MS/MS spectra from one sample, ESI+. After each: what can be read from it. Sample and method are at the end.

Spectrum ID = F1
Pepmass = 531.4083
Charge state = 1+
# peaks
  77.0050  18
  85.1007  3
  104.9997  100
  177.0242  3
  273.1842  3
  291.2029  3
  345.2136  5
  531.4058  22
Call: Ion C30H59O5S+, likely [M+H]+ of C30H58O5S; structure open. Likely class: Carboxylic acids and derivatives. Eluted at 5.6 min.
Ranked candidates for C30H58O5S [M+H]+: Didodecyl 3,3'-sulphinylbispropionate, CCCCCCCCCCCCOC(=O)CC[S+]([O-])CCC(=O)OCCCCCCCCCCCC 44% | CCCCCCCCCCCCOC(=O)CCSCCC(=O)OCCCCCCC(O)CCCCC 4% | CCCCCCCCCCCCOC(=O)CCSCC(O)C(=O)OCCCCCCCCCCCC 3% | CCCCCCCCCCCCOC(=O)CCSCCC(=O)OCCCCCCCCCCCCO (in silico) 3% | not listed 46%
Fragment ions: m/z 77.0050 C2H5OS+ | m/z 104.9997 C3H5O2S+ | m/z 531.4058 C30H59O5S+ precursor

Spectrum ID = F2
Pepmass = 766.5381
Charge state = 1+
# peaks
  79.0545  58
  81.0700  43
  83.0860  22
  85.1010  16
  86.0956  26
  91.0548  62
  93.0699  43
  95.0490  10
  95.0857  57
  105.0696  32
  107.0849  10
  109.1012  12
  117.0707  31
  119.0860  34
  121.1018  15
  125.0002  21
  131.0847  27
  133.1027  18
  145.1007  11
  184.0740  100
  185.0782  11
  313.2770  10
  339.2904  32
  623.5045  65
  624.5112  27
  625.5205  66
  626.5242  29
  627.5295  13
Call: Ion formula C43H77NO8P+; adduct and structure open. Likely class: Glycerophospholipids. Eluted at 5.7 min.
Fragment ions: m/z 79.0545 C6H7+ | m/z 81.0700 C6H9+ | m/z 83.0860 C6H11+ | m/z 85.1010 C6H13+ | m/z 86.0956 C5H12N+ | m/z 91.0548 C7H7+ | m/z 93.0699 C7H9+ | m/z 95.0490 C6H7O+ | m/z 95.0857 C7H11+ | m/z 105.0696 C8H9+ | m/z 107.0849 C8H11+ | m/z 109.1012 C8H13+ | m/z 117.0707 C9H9+ | m/z 119.0860 C9H11+ | m/z 121.1018 C9H13+ | m/z 131.0847 C10H11+ | m/z 133.1027 C10H13+ | m/z 145.1007 C11H13+ | m/z 339.2904 C21H39O3+ | m/z 624.5112 C37H71NO4P+ | m/z 625.5205 C41H69O4+

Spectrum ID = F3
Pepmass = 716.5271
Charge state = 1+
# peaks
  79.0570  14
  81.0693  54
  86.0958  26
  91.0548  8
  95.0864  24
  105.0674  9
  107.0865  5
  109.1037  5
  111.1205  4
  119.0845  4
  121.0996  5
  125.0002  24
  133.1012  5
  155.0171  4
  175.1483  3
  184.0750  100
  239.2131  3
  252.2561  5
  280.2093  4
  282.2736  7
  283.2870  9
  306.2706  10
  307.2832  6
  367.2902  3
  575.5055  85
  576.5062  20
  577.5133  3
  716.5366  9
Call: Ion formula C39H75NO8P+; adduct and structure open. Likely class: Glycerophospholipids. Eluted at 5.7 min.
Fragment ions: m/z 81.0693 C6H9+ | m/z 86.0958 C5H12N+ | m/z 91.0548 C7H7+ | m/z 95.0864 C7H11+ | m/z 107.0865 C8H11+ | m/z 121.0996 C9H13+ | m/z 133.1012 C10H13+ | m/z 575.5055 C37H67O4+

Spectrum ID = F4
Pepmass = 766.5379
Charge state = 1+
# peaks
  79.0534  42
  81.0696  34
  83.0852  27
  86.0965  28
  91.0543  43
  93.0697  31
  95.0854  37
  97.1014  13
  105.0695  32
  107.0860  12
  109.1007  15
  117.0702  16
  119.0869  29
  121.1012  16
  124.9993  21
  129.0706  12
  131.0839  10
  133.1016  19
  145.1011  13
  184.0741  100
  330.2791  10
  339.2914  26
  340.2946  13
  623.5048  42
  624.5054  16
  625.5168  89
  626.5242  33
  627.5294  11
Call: Ion formula C43H77NO8P+; adduct and structure open. Likely class: Glycerophospholipids. Eluted at 5.7 min.
Fragment ions: m/z 79.0534 C6H7+ | m/z 81.0696 C6H9+ | m/z 83.0852 C6H11+ | m/z 86.0965 C5H12N+ | m/z 91.0543 C7H7+ | m/z 93.0697 C7H9+ | m/z 95.0854 C7H11+ | m/z 97.1014 C7H13+ | m/z 105.0695 C8H9+ | m/z 107.0860 C8H11+ | m/z 109.1007 C8H13+ | m/z 117.0702 C9H9+ | m/z 119.0869 C9H11+ | m/z 121.1012 C9H13+ | m/z 129.0706 C10H9+ | m/z 131.0839 C10H11+ | m/z 133.1016 C10H13+ | m/z 145.1011 C11H13+ | m/z 330.2791 C22H36NO+ | m/z 339.2914 C21H39O3+ | m/z 626.5242 C37H73NO4P+

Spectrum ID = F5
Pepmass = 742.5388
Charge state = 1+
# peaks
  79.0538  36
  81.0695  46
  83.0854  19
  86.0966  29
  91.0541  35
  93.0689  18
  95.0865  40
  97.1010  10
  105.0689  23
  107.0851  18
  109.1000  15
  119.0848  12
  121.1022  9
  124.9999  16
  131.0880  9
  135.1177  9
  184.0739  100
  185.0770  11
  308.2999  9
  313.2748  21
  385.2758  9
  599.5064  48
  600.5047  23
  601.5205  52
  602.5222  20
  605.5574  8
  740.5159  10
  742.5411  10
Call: Ion formula C41H77NO8P+; adduct and structure open. Likely class: Glycerophospholipids. Eluted at 5.8 min.
Fragment ions: m/z 79.0538 C6H7+ | m/z 81.0695 C6H9+ | m/z 83.0854 C6H11+ | m/z 86.0966 C5H12N+ | m/z 91.0541 C7H7+ | m/z 93.0689 C7H9+ | m/z 95.0865 C7H11+ | m/z 97.1010 C7H13+ | m/z 105.0689 C8H9+ | m/z 107.0851 C8H11+ | m/z 109.1000 C8H13+ | m/z 119.0848 C9H11+ | m/z 121.1022 C9H13+ | m/z 135.1177 C10H15+ | m/z 313.2748 C19H37O3+ | m/z 385.2758 C25H37O3+ | m/z 599.5064 C39H67O4+ | m/z 601.5205 C39H69O4+ | m/z 742.5411 C41H77NO8P+ precursor

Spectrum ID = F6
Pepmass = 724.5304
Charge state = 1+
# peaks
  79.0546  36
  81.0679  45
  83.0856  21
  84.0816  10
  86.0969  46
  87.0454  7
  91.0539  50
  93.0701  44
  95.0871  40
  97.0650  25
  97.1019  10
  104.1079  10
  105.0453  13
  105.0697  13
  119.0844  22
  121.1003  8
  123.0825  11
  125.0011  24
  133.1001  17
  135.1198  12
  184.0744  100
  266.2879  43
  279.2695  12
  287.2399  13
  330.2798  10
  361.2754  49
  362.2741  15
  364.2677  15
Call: Ion formula C41H75NO7P+; adduct and structure open. Likely class: Glycerophospholipids. Eluted at 5.9 min.
Fragment ions: m/z 79.0546 C6H7+ | m/z 83.0856 C6H11+ | m/z 84.0816 C5H10N+ | m/z 86.0969 C5H12N+ | m/z 87.0454 C4H7O2+ | m/z 91.0539 C7H7+ | m/z 93.0701 C7H9+ | m/z 95.0871 C7H11+ | m/z 97.0650 C6H9O+ | m/z 97.1019 C7H13+ | m/z 104.1079 C5H14NO+ | m/z 105.0697 C8H9+ | m/z 119.0844 C9H11+ | m/z 121.1003 C9H13+ | m/z 133.1001 C10H13+ | m/z 279.2695 C19H35O+ | m/z 287.2399 C20H31O+ | m/z 330.2798 C22H36NO+ | m/z 361.2754 C23H37O3+

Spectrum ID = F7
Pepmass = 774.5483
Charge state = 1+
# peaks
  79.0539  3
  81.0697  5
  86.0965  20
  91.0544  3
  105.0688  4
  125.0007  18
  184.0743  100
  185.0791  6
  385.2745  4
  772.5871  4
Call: Ion formula C45H77NO7P+; adduct and structure open. Likely class: Glycerophospholipids. Eluted at 6.0 min.
Fragment ions: m/z 81.0697 C6H9+ | m/z 86.0965 C5H12N+ | m/z 105.0688 C8H9+

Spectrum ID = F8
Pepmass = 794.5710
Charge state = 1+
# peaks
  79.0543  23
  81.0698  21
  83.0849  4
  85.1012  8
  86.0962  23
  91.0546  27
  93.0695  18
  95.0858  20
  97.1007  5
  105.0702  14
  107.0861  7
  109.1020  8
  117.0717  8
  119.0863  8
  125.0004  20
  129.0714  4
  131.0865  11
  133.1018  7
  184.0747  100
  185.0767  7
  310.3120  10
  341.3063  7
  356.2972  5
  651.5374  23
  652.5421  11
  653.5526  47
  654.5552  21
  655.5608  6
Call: Ion formula C45H81NO8P+; adduct and structure open. Likely class: Glycerophospholipids. Eluted at 6.5 min.
Fragment ions: m/z 79.0543 C6H7+ | m/z 81.0698 C6H9+ | m/z 83.0849 C6H11+ | m/z 85.1012 C6H13+ | m/z 86.0962 C5H12N+ | m/z 91.0546 C7H7+ | m/z 93.0695 C7H9+ | m/z 95.0858 C7H11+ | m/z 97.1007 C7H13+ | m/z 105.0702 C8H9+ | m/z 107.0861 C8H11+ | m/z 109.1020 C8H13+ | m/z 117.0717 C9H9+ | m/z 119.0863 C9H11+ | m/z 129.0714 C10H9+ | m/z 131.0865 C10H11+ | m/z 133.1018 C10H13+ | m/z 310.3120 C20H40NO+ | m/z 341.3063 C21H41O3+ | m/z 356.2972 C24H38NO+ | m/z 653.5526 C43H73O4+

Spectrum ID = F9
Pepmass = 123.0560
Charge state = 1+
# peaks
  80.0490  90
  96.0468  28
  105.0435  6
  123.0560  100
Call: Ion C6H7N2O+, likely [M+H]+ of C6H6N2O; structure open. Eluted at 6.6 min.
Ranked candidates for C6H6N2O [M+H]+: Nicotinamide, NC(=O)c1cccnc1 48% | Isonicotinamide, NC(=O)c1ccncc1 16% | 6-ethenyl-1-oxidopyrimidin-1-ium, C=Cc1ccnc[n+]1[O-] 4% | not listed 32%
Fragment ions: m/z 80.0490 C5H6N+ (loss of HNCO) | m/z 105.0435 C6H5N2+ (loss of H2O) | m/z 123.0560 C6H7N2O+ precursor

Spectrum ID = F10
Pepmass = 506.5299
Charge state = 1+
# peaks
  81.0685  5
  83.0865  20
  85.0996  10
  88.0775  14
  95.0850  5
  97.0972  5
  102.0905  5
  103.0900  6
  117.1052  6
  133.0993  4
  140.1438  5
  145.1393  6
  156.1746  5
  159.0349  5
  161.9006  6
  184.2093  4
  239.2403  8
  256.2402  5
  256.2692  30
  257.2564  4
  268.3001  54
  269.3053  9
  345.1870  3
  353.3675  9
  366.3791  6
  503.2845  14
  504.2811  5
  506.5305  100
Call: Ion C34H68NO+, likely [M+H]+ of C34H67NO; structure open. Likely class: Fatty Acyls. Eluted at 7.1 min.
Ranked candidates for C34H67NO [M+H]+: N-[(Z)-octadec-9-enyl]hexadecanamide, CCCCCCCCC=CCCCCCCCCNC(=O)CCCCCCCCCCCCCCC 45% | not listed 55%
Fragment ions: m/z 81.0685 C6H9+ | m/z 83.0865 C6H11+ | m/z 85.0996 C6H13+ | m/z 88.0775 C4H10NO+ | m/z 95.0850 C7H11+ | m/z 102.0905 C5H12NO+ | m/z 140.1438 C9H18N+ | m/z 156.1746 C10H22N+ | m/z 268.3001 C18H38N+ | m/z 506.5305 C34H68NO+ precursor

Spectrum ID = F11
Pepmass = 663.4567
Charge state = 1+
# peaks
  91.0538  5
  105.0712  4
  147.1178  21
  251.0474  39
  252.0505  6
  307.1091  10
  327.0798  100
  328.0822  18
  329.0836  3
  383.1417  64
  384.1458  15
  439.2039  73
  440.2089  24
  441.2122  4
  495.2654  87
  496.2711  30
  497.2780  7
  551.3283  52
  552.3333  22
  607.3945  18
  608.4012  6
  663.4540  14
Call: Level 3: C42H63O4P | [M+H]+ | Tris(2,4-di-tert-butylphenyl)phosphate or isomer | CC(C)(C)c1ccc(OP(=O)(Oc2ccc(C(C)(C)C)cc2C(C)(C)C)Oc2ccc(C(C)(C)C)cc2C(C)(C)C)c(C(C)(C)C)c1. Class: Organic acids and derivatives > Organic phosphoric acids and derivatives. Eluted at 7.1 min.
Fragment ions: m/z 383.1417 C22H24O4P+ | m/z 439.2039 C26H32O4P+ | m/z 495.2654 C30H40O4P+ | m/z 497.2780 C30H42O4P+ | m/z 551.3283 C34H48O4P+ | m/z 607.3945 C38H56O4P+ (loss of C4H8) | m/z 663.4540 C42H64O4P+ precursor

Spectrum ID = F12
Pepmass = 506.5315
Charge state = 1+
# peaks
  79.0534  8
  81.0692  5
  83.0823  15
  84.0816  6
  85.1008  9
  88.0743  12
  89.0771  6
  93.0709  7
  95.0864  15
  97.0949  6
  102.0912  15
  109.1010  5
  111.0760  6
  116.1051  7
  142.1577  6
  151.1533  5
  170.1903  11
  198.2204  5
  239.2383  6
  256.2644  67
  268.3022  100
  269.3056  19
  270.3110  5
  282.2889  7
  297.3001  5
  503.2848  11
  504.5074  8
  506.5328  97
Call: Ion C34H68NO+, likely [M+H]+ of C34H67NO; structure open. Likely class: Fatty Acyls. Eluted at 7.1 min.
Ranked candidates for C34H67NO [M+H]+: N-[(Z)-octadec-9-enyl]hexadecanamide, CCCCCCCCC=CCCCCCCCCNC(=O)CCCCCCCCCCCCCCC 45% | not listed 55%
Fragment ions: m/z 79.0534 C6H7+ | m/z 81.0692 C6H9+ | m/z 84.0816 C5H10N+ | m/z 85.1008 C6H13+ | m/z 88.0743 C4H10NO+ | m/z 93.0709 C7H9+ | m/z 95.0864 C7H11+ | m/z 102.0912 C5H12NO+ | m/z 109.1010 C8H13+ | m/z 142.1577 C9H20N+ | m/z 170.1903 C11H24N+ | m/z 198.2204 C13H28N+ | m/z 239.2383 C16H31O+ | m/z 256.2644 C16H34NO+ | m/z 268.3022 C18H38N+ | m/z 506.5328 C34H68NO+ precursor

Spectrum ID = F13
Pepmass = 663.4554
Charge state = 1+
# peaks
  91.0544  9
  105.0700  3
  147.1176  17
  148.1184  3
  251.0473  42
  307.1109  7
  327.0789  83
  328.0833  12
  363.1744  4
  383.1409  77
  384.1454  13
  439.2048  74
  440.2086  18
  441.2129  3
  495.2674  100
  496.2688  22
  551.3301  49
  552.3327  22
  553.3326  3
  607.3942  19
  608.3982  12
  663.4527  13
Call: Tentative: Tris(2,4-di-tert-butylphenyl)phosphate (C42H63O4P, [M+H]+), CC(C)(C)c1ccc(OP(=O)(Oc2ccc(C(C)(C)C)cc2C(C)(C)C)Oc2ccc(C(C)(C)C)cc2C(C)(C)C)c(C(C)(C)C)c1, or a close isomer. (Organic acids and derivatives > Organic phosphoric acids and derivatives). Eluted at 7.2 min.
Fragment ions: m/z 383.1409 C22H24O4P+ | m/z 439.2048 C26H32O4P+ | m/z 495.2674 C30H40O4P+ | m/z 551.3301 C34H48O4P+ | m/z 607.3942 C38H56O4P+ (loss of C4H8) | m/z 663.4527 C42H64O4P+ precursor

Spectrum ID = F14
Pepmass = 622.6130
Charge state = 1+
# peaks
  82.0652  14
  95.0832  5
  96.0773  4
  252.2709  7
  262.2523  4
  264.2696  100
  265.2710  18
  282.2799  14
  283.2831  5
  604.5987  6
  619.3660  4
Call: Lipid: Cer 18:1;O2/22:0 (C40H79NO3, [M+H]+). Eluted at 7.4 min.
Fragment ions: m/z 82.0652 C5H8N+ | m/z 252.2709 C17H34N+ | m/z 264.2696 C18H34N+ | m/z 282.2799 C18H36NO+ | m/z 604.5987 C40H78NO2+ (loss of H2O)

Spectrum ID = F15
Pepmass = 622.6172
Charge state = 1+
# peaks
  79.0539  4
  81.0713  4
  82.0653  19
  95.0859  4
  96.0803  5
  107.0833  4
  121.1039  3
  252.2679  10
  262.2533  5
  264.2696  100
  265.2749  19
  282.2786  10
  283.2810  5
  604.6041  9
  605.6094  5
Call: Lipid: Cer 18:1;O2/22:0 (C40H79NO3, [M+H]+). Eluted at 7.4 min.
Fragment ions: m/z 81.0713 C6H9+ | m/z 82.0653 C5H8N+ | m/z 96.0803 C6H10N+ | m/z 252.2679 C17H34N+ | m/z 262.2533 C18H32N+ | m/z 264.2696 C18H34N+ | m/z 282.2786 C18H36NO+ | m/z 604.6041 C40H78NO2+ (loss of H2O)

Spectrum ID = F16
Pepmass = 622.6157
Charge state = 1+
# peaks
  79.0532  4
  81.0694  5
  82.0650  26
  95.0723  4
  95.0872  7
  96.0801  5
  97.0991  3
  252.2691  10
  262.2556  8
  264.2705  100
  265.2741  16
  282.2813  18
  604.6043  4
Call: [M+H]+ of Cer 18:1;O2/22:0, C40H79NO3 (rule-based lipid annotation). Eluted at 7.4 min.
Fragment ions: m/z 81.0694 C6H9+ | m/z 82.0650 C5H8N+ | m/z 95.0872 C7H11+ | m/z 96.0801 C6H10N+ | m/z 252.2691 C17H34N+ | m/z 262.2556 C18H32N+ | m/z 264.2705 C18H34N+ | m/z 282.2813 C18H36NO+

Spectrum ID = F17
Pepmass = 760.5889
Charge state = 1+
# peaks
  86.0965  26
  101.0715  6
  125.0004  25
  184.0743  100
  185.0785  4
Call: Lipid: PC 34:1 (C42H82NO8P, [M+H]+). Sum composition; the individual chains are not resolved. Eluted at 7.4 min.
Fragment ions: m/z 86.0965 C5H12N+

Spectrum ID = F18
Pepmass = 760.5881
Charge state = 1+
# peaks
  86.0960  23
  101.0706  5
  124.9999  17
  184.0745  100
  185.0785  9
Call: Level 3: PC 34:1 | C42H82NO8P | [M+H]+. Eluted at 7.4 min.
Fragment ions: m/z 86.0960 C5H12N+

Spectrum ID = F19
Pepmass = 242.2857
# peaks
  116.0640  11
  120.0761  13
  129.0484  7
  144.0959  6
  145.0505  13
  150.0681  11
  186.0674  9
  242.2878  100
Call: Unknown. Eluted at 7.7 min.

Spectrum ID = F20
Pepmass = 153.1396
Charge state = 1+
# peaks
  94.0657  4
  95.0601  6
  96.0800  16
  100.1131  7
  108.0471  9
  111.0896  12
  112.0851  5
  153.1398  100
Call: Ion formula C9H17N2+; adduct and structure open. Eluted at 8.1 min.
Fragment ions: m/z 94.0657 C6H8N+ (loss of C3H9N) | m/z 95.0601 C5H7N2+ (loss of C4H10) | m/z 96.0800 C6H10N+ (loss of C3H7N) | m/z 100.1131 C6H14N+ (loss of C3H3N) | m/z 153.1398 C9H17N2+ precursor

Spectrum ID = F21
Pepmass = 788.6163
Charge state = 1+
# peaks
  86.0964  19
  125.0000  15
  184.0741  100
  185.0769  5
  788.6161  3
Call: PC 36:1, C44H86NO8P, [M+H]+; phosphatidylcholine by its class-specific fragments. Eluted at 8.6 min.
Fragment ions: m/z 86.0964 C5H12N+ | m/z 788.6161 C44H87NO8P+ precursor

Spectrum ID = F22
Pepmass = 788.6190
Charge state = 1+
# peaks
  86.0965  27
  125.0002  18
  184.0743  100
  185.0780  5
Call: Fragments are those of a phosphatidylcholine. Mass fits PC 36:1, C44H86NO8P, as [M+H]+. Eluted at 8.6 min.
Fragment ions: m/z 86.0965 C5H12N+

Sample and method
Organism or sample type: Mus musculus
Instrument: maXis
Study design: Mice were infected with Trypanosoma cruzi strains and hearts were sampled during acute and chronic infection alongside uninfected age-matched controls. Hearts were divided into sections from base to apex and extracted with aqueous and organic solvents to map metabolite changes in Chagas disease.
This injection: material: heart tissue; health: uninfected control
Study: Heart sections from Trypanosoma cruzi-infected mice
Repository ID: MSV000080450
